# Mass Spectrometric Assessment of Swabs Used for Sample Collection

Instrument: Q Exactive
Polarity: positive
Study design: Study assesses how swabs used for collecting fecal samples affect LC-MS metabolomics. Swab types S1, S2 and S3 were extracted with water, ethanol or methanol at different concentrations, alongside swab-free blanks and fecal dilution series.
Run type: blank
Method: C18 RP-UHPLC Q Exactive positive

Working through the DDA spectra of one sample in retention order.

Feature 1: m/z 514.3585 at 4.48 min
strong (>30%): 89.0599 [C4H9O2+] 133.0862 143.1069 [C8H15O2+]
medium (5-30%): 73.0288 [C3H5O2+] 79.0545 [C6H7+] 80.0546 81.0339 [C5H5O+] 81.0703 [C6H9+] 83.0494 [C5H7O+] 87.0443 [C4H7O2+] 91.0545 [C7H7+] 93.0700 [C7H9+] 95.0494 [C6H7O+] 102.0677 105.0703 [C8H9+] 131.0858 [C10H11+] 144.1099 177.1126
Call: Ion C24H52NO10+, likely [M+NH4]+ of C24H48O10; structure open. Confidence 0.91.
Candidates for C24H48O10 [M+NH4]+, with the chance of each: CCCCCC(=O)OCCOCCOCCOCCOCCOCCOCCOCCOCC (0.30) | none of these (0.70)

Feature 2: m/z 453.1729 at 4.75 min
strong (>30%): 89.0598 [C4H9O2+] 131.0857 [C10H11+] 149.0965 [C10H13O+] 393.1523 [C18H26NaO8+] 453.1742 [precursor]
medium (5-30%): 79.0546 [C6H7+] 81.0700 [C6H9+] 83.0495 [C5H7O+] 91.0543 [C7H7+] 93.0701 [C7H9+] 105.0702 [C8H9+] 107.0494 [C7H7O+] 107.0857 [C8H11+] 143.1070 [C8H15O2+] 171.1379 [C10H19O2+] 209.1175 [C12H17O3+] 273.1103 [C14H18NaO4+] 333.1305 [C16H22NaO6+]
Call: Ion C20H30NaO10+, likely [M+Na]+ of C20H30O10; structure open. Class: Carboxylic acids and derivatives. Confidence 0.92.
Candidates for C20H30O10 [M+Na]+, with the chance of each: CC(=O)OC(C)CC(CC(CC1CC(OC(C)=O)CC(=O)O1)OC(C)=O)OC(C)=O (0.24) | CC(=O)OCC1C(COC(C)=O)C(COC(C)=O)C(COC(C)=O)C1COC(C)=O (0.08) | none of these (0.68)

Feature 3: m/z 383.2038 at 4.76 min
strong (>30%): 323.1833 [C16H28NaO5+] 383.2049 [precursor]
medium (5-30%): 71.0495 [C4H7O+] 81.0702 [C6H9+] 85.0650 [C5H9O+] 93.0701 [C7H9+] 95.0857 [C7H11+] 99.0806 [C6H11O+] 107.0856 [C8H11+] 121.1014 [C9H13+] 163.1484 [C12H19+] 181.1590 [C12H21O+] 263.1619 [C14H24NaO3+]
weak (<5%): 67.0547 [C5H7+] 79.0545 [C6H7+] 83.0857 [C6H11+] 203.1417 [C12H20NaO+] 324.1868
Call: Ion C18H32NaO7+, likely [M+Na]+ of C18H32O7; structure open. Confidence 0.94.
